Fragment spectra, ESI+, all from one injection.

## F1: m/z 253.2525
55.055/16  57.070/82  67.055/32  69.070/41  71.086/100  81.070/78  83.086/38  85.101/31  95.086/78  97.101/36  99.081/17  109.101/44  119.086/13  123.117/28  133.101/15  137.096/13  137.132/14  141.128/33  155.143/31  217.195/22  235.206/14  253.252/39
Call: Composition C17H33O+; not identified further. Confidence 0.98. Eluted at 3.9 min.
Peak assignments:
55.055 C4H7+ (C13H26O lost)
57.070 C4H9+ (C13H24O lost)
67.055 C5H7+ (C12H26O lost)
69.070 C5H9+ (C12H24O lost)
71.086 C5H11+ (C12H22O lost)
81.070 C6H9+ (C11H24O lost)
83.086 C6H11+ (C11H22O lost)
85.101 C6H13+ (C11H20O lost)
95.086 C7H11+ (C10H22O lost)
97.101 C7H13+ (C10H20O lost)
99.081 C6H11O+ (C11H22 lost)
109.101 C8H13+ (C9H20O lost)
123.117 C9H15+ (C8H18O lost)
137.132 C10H17+ (C7H16O lost)
141.128 C9H17O+ (C8H16 lost)
155.143 C10H19O+ (C7H14 lost)
253.252 C17H33O+ precursor

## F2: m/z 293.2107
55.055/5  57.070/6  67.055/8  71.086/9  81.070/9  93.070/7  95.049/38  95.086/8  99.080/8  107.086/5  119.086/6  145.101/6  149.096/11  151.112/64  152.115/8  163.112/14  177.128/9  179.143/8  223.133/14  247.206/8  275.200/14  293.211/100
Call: Composition C18H29O3+; not identified further. Confidence 1.00. Eluted at 4.0 min.
Peak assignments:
55.055 C4H7+
57.070 C4H9+
67.055 C5H7+
71.086 C5H11+
81.070 C6H9+
93.070 C7H9+
95.049 C6H7O+ (C12H22O2 lost)
95.086 C7H11+ (C11H18O3 lost)
99.080 C6H11O+ (C12H18O2 lost)
107.086 C8H11+ (C10H18O3 lost)
119.086 C9H11+ (C9H18O3 lost)
145.101 C11H13+ (C7H16O3 lost)
149.096 C10H13O+ (C8H16O2 lost)
151.112 C10H15O+ (C8H14O2 lost)
163.112 C11H15O+ (C7H14O2 lost)
177.128 C12H17O+ (C6H12O2 lost)
179.143 C12H19O+ (C6H10O2 lost)
223.133 C13H19O3+ (C5H10 lost)
247.206 C17H27O+ (CH2O2 lost)
275.200 C18H27O2+ (H2O lost)
293.211 C18H29O3+ precursor

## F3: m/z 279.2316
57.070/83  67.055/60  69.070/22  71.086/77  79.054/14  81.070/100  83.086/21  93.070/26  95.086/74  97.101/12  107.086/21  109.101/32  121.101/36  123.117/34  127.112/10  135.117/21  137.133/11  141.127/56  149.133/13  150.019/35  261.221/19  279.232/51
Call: Composition C18H31O2+; not identified further. Confidence 1.00. Eluted at 4.0 min.
Peak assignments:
57.070 C4H9+
67.055 C5H7+
69.070 C5H9+
71.086 C5H11+
79.054 C6H7+
81.070 C6H9+ (C12H22O2 lost)
83.086 C6H11+ (C12H20O2 lost)
93.070 C7H9+ (C11H22O2 lost)
95.086 C7H11+ (C11H20O2 lost)
97.101 C7H13+ (C11H18O2 lost)
107.086 C8H11+ (C10H20O2 lost)
109.101 C8H13+ (C10H18O2 lost)
121.101 C9H13+ (C9H18O2 lost)
123.117 C9H15+ (C9H16O2 lost)
127.112 C8H15O+ (C10H16O lost)
135.117 C10H15+ (C8H16O2 lost)
137.133 C10H17+ (C8H14O2 lost)
141.127 C9H17O+ (C9H14O lost)
149.133 C11H17+ (C7H14O2 lost)
261.221 C18H29O+ (H2O lost)
279.232 C18H31O2+ precursor

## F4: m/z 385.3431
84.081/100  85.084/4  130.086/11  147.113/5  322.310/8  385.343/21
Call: Ion C22H45N2O3+, likely [M+H]+ of C22H44N2O3; structure open. Likely class: Carboxylic acids and derivatives. Confidence 0.97. Eluted at 4.0 min.
Possible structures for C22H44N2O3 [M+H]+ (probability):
2-amino-6-(hexadecanoylamino)hexanoic acid, CCCCCCCCCCCCCCCC(=O)NCCCCC(N)C(=O)O: 0.18
Lys-C16:0, CCCCCCCCCCCCCCCC(=O)NC(CCCCN)C(=O)O: 0.12
something else: 0.70
Peak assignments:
84.081 C5H10N+
130.086 C6H12NO2+
147.113 C6H15N2O2+
322.310 C21H40NO+ (CH5NO2 lost)
385.343 C22H45N2O3+ precursor

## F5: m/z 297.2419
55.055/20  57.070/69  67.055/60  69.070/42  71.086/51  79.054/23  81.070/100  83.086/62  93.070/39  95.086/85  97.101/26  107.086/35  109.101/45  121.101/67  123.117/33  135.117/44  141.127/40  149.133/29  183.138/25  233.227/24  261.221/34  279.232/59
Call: Composition C18H33O3+; not identified further. Confidence 1.00. Eluted at 4.0 min.
Peak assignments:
55.055 C4H7+
57.070 C4H9+
67.055 C5H7+
69.070 C5H9+
71.086 C5H11+
79.054 C6H7+
81.070 C6H9+
83.086 C6H11+
93.070 C7H9+
95.086 C7H11+
97.101 C7H13+
107.086 C8H11+ (C10H22O3 lost)
109.101 C8H13+ (C10H20O3 lost)
121.101 C9H13+ (C9H20O3 lost)
123.117 C9H15+ (C9H18O3 lost)
135.117 C10H15+ (C8H18O3 lost)
141.127 C9H17O+ (C9H16O2 lost)
149.133 C11H17+ (C7H16O3 lost)
183.138 C11H19O2+ (C7H14O lost)
233.227 C17H29+ (CH2O2 + H2O lost)
261.221 C18H29O+ (2 H2O lost)
279.232 C18H31O2+ (H2O lost)

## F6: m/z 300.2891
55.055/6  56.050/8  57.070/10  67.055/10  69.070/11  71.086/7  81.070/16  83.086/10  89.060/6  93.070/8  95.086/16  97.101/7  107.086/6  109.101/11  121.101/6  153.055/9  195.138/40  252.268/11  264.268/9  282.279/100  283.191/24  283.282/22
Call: Ion C18H38NO2+, likely [M+H]+ of C18H37NO2; structure open. Confidence 0.97. Eluted at 4.0 min.
Peak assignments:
55.055 C4H7+
56.050 C3H6N+
57.070 C4H9+
67.055 C5H7+
69.070 C5H9+
71.086 C5H11+
81.070 C6H9+
83.086 C6H11+
93.070 C7H9+
95.086 C7H11+
97.101 C7H13+
107.086 C8H11+ (C10H27NO2 lost)
109.101 C8H13+ (C10H25NO2 lost)
121.101 C9H13+ (C9H25NO2 lost)
252.268 C17H34N+ (CH4O2 lost)
264.268 C18H34N+ (2 H2O lost)
282.279 C18H36NO+ (H2O lost)

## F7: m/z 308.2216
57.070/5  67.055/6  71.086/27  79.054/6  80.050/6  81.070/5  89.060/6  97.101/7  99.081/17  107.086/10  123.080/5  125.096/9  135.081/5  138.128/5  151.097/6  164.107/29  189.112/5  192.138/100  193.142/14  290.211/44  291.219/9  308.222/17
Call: Composition C18H30NO3+; not identified further. Confidence 0.99. Eluted at 4.0 min.
Peak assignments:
57.070 C4H9+
67.055 C5H7+
71.086 C5H11+
79.054 C6H7+
80.050 C5H6N+
81.070 C6H9+
97.101 C7H13+
99.081 C6H11O+
107.086 C8H11+
123.080 C8H11O+ (C10H19NO2 lost)
125.096 C8H13O+ (C10H17NO2 lost)
135.081 C9H11O+ (C9H19NO2 lost)
138.128 C9H16N+ (C9H14O3 lost)
164.107 C10H14NO+ (C8H16O2 lost)
192.138 C12H18NO+ (C6H12O2 lost)
290.211 C18H28NO2+ (H2O lost)
308.222 C18H30NO3+ precursor

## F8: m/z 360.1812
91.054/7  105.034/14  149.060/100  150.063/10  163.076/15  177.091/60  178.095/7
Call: Ion C20H26NO5+, likely [M+NH4]+ of C20H22O5; structure open. Likely class: Benzene and substituted derivatives. Confidence 0.96. Eluted at 4.0 min.
Possible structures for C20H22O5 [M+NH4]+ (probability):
O=C(CCc1ccccc1)OCCOCCOC(=O)c1ccccc1 (in silico): 0.17
Di(propylene glycol) dibenzoate, CC(COCC(C)OC(=O)c1ccccc1)OC(=O)c1ccccc1: 0.06
something else: 0.77
Peak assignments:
91.054 C7H7+
105.034 C7H5O+
149.060 C9H9O2+
163.076 C10H11O2+ (C10H15NO3 lost)
177.091 C11H13O2+ (C9H13NO3 lost)

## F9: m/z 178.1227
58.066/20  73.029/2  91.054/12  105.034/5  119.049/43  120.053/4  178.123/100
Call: Composition C11H16NO+; not identified further. Confidence 1.00. Eluted at 4.1 min.
Possible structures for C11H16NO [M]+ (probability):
(2-formylphenyl)methyl-trimethylazanium, C[N+](C)(C)Cc1ccccc1C=O: 0.16
trimethyl(phenacyl)azanium, C[N+](C)(C)CC(=O)c1ccccc1: 0.09
(3-formylphenyl)methyl-trimethylazanium, C[N+](C)(C)Cc1cccc(C=O)c1: 0.06
something else: 0.69
Peak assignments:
58.066 C3H8N+ (C8H8O lost)
91.054 C7H7+ (C4H9NO lost)
105.034 C7H5O+ (C4H11N lost)
119.049 C8H7O+ (C3H9N lost)
178.123 C11H16NO+ precursor

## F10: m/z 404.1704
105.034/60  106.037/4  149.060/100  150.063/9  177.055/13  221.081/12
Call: Ion C21H26NO7+, likely [M+NH4]+ of C21H22O7; structure open. Confidence 0.96. Eluted at 4.1 min.
Possible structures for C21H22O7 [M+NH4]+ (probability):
O=C(OCCOCCOCCOC(=O)c1ccccc1)C(=O)c1ccccc1: 0.44
CC(OC(=O)c1ccccc1)C(=O)OCCOCCOC(=O)c1ccccc1 (in silico): 0.08
something else: 0.48
Peak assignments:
105.034 C7H5O+
149.060 C9H9O2+
177.055 C10H9O3+
221.081 C12H13O4+ (C9H13NO3 lost)

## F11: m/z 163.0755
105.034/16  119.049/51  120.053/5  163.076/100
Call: Composition C10H11O2+; not identified further. Confidence 1.00. Eluted at 4.1 min.
Peak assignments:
105.034 C7H5O+ (C3H6O lost)
119.049 C8H7O+ (C2H4O lost)
163.076 C10H11O2+ precursor

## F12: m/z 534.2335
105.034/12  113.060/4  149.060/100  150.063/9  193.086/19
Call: Ion C27H36NO10+, likely [M+NH4]+ of C27H32O10; structure open. Likely class: Benzene and substituted derivatives. Confidence 0.97. Eluted at 4.1 min.
Possible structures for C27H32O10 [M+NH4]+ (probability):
O=C(CCCC(=O)OCCOCCOC(=O)c1ccccc1)OCCOCCOC(=O)c1ccccc1 (in silico): 0.20
something else: 0.80
Peak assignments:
105.034 C7H5O+
113.060 C6H9O2+
149.060 C9H9O2+
193.086 C11H13O3+

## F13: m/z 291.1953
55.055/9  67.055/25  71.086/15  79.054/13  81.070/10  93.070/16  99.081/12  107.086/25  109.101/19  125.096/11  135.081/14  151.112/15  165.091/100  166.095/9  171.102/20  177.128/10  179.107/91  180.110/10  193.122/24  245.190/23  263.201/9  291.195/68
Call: Composition C18H27O3+; not identified further. Confidence 0.98. Eluted at 4.1 min.
Peak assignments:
55.055 C4H7+
67.055 C5H7+
71.086 C5H11+
79.054 C6H7+
81.070 C6H9+
93.070 C7H9+ (C11H18O3 lost)
99.081 C6H11O+ (C12H16O2 lost)
107.086 C8H11+ (C10H16O3 lost)
109.101 C8H13+ (C10H14O3 lost)
125.096 C8H13O+ (C10H14O2 lost)
135.081 C9H11O+ (C9H16O2 lost)
151.112 C10H15O+ (C8H12O2 lost)
165.091 C10H13O2+ (C8H14O lost)
171.102 C9H15O3+ (C9H12 lost)
177.128 C12H17O+ (C6H10O2 lost)
179.107 C11H15O2+ (C7H12O lost)
193.122 C12H17O2+ (C6H10O lost)
245.190 C17H25O+ (CH2O2 lost)
263.201 C17H27O2+ (CO lost)
291.195 C18H27O3+ precursor

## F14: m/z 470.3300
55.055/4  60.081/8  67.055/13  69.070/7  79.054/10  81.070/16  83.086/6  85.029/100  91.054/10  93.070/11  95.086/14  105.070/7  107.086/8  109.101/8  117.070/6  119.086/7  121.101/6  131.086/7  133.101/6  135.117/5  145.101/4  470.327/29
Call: Composition C29H44NO4+; not identified further. Likely class: Fatty Acyls. Confidence 0.99. Eluted at 4.1 min.
Peak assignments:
55.055 C4H7+
60.081 C3H10N+
67.055 C5H7+
69.070 C5H9+
79.054 C6H7+
81.070 C6H9+
83.086 C6H11+
85.029 C4H5O2+
91.054 C7H7+
93.070 C7H9+
95.086 C7H11+
105.070 C8H9+
107.086 C8H11+
109.101 C8H13+
117.070 C9H9+
119.086 C9H11+
121.101 C9H13+
131.086 C10H11+
133.101 C10H13+
135.117 C10H15+
145.101 C11H13+
470.327 C29H44NO4+ precursor

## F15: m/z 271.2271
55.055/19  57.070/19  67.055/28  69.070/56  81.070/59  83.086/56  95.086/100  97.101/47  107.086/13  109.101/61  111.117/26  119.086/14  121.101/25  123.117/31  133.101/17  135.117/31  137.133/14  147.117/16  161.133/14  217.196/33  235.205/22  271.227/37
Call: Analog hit: FA 18:2;O | [M+H]+ | delta -26.0157 | -C2H2. 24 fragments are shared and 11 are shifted. Formula C16H30O3, [M+H]+. Likely change: C2H2 fewer. The link is tentative. Eluted at 4.1 min.
Peak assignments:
55.055 C4H7+
57.070 C4H9+
67.055 C5H7+
69.070 C5H9+
81.070 C6H9+ (C10H22O3 lost)
83.086 C6H11+ (C10H20O3 lost)
95.086 C7H11+ (C9H20O3 lost)
97.101 C7H13+ (C9H18O3 lost)
107.086 C8H11+ (C8H20O3 lost)
109.101 C8H13+ (C8H18O3 lost)
111.117 C8H15+ (C8H16O3 lost)
119.086 C9H11+ (C7H20O3 lost)
121.101 C9H13+ (C7H18O3 lost)
123.117 C9H15+ (C7H16O3 lost)
133.101 C10H13+ (C6H18O3 lost)
135.117 C10H15+ (C6H16O3 lost)
137.133 C10H17+ (C6H14O3 lost)
147.117 C11H15+ (C5H16O3 lost)
217.196 C16H25+ (3 H2O lost)
235.205 C16H27O+ (2 H2O lost)
271.227 C16H31O3+ precursor

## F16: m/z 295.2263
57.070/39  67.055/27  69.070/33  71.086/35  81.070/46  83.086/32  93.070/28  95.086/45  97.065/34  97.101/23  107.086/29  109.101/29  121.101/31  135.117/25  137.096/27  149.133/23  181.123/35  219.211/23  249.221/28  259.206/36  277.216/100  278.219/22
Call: Composition C18H31O3+; not identified further. Confidence 1.00. Eluted at 4.1 min.
Peak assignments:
57.070 C4H9+
67.055 C5H7+
69.070 C5H9+
71.086 C5H11+
81.070 C6H9+
83.086 C6H11+
93.070 C7H9+
95.086 C7H11+
97.065 C6H9O+ (C12H22O2 lost)
97.101 C7H13+ (C11H18O3 lost)
107.086 C8H11+ (C10H20O3 lost)
109.101 C8H13+ (C10H18O3 lost)
121.101 C9H13+ (C9H18O3 lost)
135.117 C10H15+ (C8H16O3 lost)
137.096 C9H13O+ (C9H18O2 lost)
149.133 C11H17+ (C7H14O3 lost)
181.123 C11H17O2+ (C7H14O lost)
219.211 C16H27+ (C2H4O3 lost)
249.221 C17H29O+ (CH2O2 lost)
259.206 C18H27O+ (2 H2O lost)
277.216 C18H29O2+ (H2O lost)

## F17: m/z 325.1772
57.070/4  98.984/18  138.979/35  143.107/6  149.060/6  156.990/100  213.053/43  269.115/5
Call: Ion C14H30O6P+, likely [M+H]+ of C14H29O6P; structure open. Likely class: Organic phosphonic acids and derivatives. Confidence 0.90. Eluted at 4.2 min.
Peak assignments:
57.070 C4H9+
98.984 H4O4P+
138.979 C2H4O5P+ (C12H26O lost)
143.107 C8H15O2+ (C6H15O4P lost)
149.060 C9H9O2+ (C5H21O4P lost)
156.990 C2H6O6P+ (C12H24 lost)
213.053 C6H14O6P+ (C8H16 lost)
269.115 C10H22O6P+ (C4H8 lost)

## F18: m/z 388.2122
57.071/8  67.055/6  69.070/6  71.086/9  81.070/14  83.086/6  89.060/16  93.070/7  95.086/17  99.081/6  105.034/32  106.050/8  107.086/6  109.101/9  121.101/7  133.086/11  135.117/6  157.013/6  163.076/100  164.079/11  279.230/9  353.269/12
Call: Composition C22H30NO5+; not identified further. Confidence 0.98. Eluted at 4.2 min.
Peak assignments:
57.071 C4H9+
67.055 C5H7+
69.070 C5H9+
71.086 C5H11+
81.070 C6H9+
83.086 C6H11+
93.070 C7H9+
95.086 C7H11+
99.081 C6H11O+
105.034 C7H5O+
107.086 C8H11+
109.101 C8H13+
121.101 C9H13+
135.117 C10H15+
157.013 C6H5O5+
163.076 C10H11O2+

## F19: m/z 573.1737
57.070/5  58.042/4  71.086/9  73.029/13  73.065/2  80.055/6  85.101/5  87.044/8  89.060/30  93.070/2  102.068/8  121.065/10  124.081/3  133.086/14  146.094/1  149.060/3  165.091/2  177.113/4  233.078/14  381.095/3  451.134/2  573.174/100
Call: Ion C30H30NaO10+, likely [M+Na]+ of C30H30O10; structure open. This ion alone may not settle the call. Confidence 0.92. Eluted at 4.2 min.
Peak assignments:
57.070 C4H9+
71.086 C5H11+
73.029 C3H5O2+
73.065 C4H9O+
85.101 C6H13+
87.044 C4H7O2+
89.060 C4H9O2+
93.070 C7H9+
121.065 C8H9O+
133.086 C6H13O3+
149.060 C9H9O2+
165.091 C10H13O2+
177.113 C8H17O4+
233.078 C11H14NaO4+
451.134 C23H24NaO8+ (C7H6O2 lost)
573.174 C30H30NaO10+ precursor

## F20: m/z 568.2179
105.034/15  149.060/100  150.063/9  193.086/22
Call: Ion C30H34NO10+, likely [M+NH4]+ of C30H30O10; structure open. Confidence 0.99. Eluted at 4.2 min.
Possible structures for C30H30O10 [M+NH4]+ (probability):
O=C(OCCOCCOC(=O)c1ccccc1C(=O)OCCOCCOC(=O)c1ccccc1)c1ccccc1 (in silico): 0.19
something else: 0.81
Peak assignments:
105.034 C7H5O+
149.060 C9H9O2+
193.086 C11H13O3+

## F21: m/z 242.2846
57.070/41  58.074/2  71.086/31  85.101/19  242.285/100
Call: Composition C16H36N+; not identified further. Likely class: Organonitrogen compounds. Confidence 1.00. Eluted at 4.2 min.
Peak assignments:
57.070 C4H9+ (C12H27N lost)
71.086 C5H11+ (C11H25N lost)
85.101 C6H13+ (C10H23N lost)
242.285 C16H36N+ precursor

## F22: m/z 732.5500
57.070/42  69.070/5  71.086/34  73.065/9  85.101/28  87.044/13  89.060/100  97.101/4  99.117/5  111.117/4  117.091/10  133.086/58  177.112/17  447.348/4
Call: Ion C36H78NO13+, likely [M+NH4]+ of C36H74O13; structure open. Likely class: Organooxygen compounds. Confidence 0.92. Eluted at 4.4 min.
Possible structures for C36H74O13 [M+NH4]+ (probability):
CCCCCCCCCCCCOCCOCCOCCOCCOCCOCCOCCOCCOCCOCCOCCOCCO: 0.46
something else: 0.54
Peak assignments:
57.070 C4H9+
69.070 C5H9+
71.086 C5H11+
73.065 C4H9O+
85.101 C6H13+
87.044 C4H7O2+
89.060 C4H9O2+
97.101 C7H13+
99.117 C7H15+
111.117 C8H15+
117.091 C6H13O2+
133.086 C6H13O3+
177.112 C8H17O4+

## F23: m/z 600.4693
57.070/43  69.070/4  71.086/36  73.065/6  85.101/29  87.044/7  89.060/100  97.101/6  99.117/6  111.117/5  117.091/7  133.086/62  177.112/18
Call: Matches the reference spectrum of Polidocanol. Formula C30H62O10, ion [M+NH4]+, structure CCCCCCCCCCCCOCCOCCOCCOCCOCCOCCOCCOCCOCCO. The spectrum does not place double bonds or branches. Belongs to Organic oxygen compounds / Organooxygen compounds. Eluted at 4.4 min.
Peak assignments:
57.070 C4H9+
69.070 C5H9+
71.086 C5H11+
73.065 C4H9O+
85.101 C6H13+
87.044 C4H7O2+
89.060 C4H9O2+
97.101 C7H13+
99.117 C7H15+
111.117 C8H15+
117.091 C6H13O2+
133.086 C6H13O3+
177.112 C8H17O4+

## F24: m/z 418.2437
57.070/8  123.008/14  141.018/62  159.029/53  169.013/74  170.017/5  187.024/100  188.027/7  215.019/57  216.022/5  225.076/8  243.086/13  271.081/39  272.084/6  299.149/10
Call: Ion C20H36NO8+, likely [M+NH4]+ of C20H32O8; structure open. Likely class: Carboxylic acids and derivatives. Confidence 0.98. Eluted at 4.4 min.
Peak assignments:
57.070 C4H9+
141.018 C6H5O4+
159.029 C6H7O5+
169.013 C7H5O5+
187.024 C7H7O6+
215.019 C8H7O7+
225.076 C11H13O5+ (C9H23NO3 lost)
243.086 C11H15O6+ (C9H21NO2 lost)
299.149 C15H23O6+ (C5H13NO2 lost)

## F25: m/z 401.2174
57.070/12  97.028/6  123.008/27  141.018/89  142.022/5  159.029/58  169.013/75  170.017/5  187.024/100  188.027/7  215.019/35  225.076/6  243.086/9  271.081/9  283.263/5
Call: Ion C20H33O8+, likely [M+H]+ of C20H32O8; structure open. Likely class: Carboxylic acids and derivatives. Confidence 0.98. Eluted at 4.4 min.
Peak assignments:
57.070 C4H9+
97.028 C5H5O2+
141.018 C6H5O4+
159.029 C6H7O5+
169.013 C7H5O5+
187.024 C7H7O6+
215.019 C8H7O7+ (C12H26O lost)
225.076 C11H13O5+ (C9H20O3 lost)
243.086 C11H15O6+ (C9H18O2 lost)
271.081 C12H15O7+ (C8H18O lost)

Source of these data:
Species: Homo sapiens
Acquired on: Q Exactive
Material: feces
Method: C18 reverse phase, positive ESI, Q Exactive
Extract: ethanol-water (9:1)
Time: day 4
Tags: SEED, untargeted metabolomics, fecal
Accession: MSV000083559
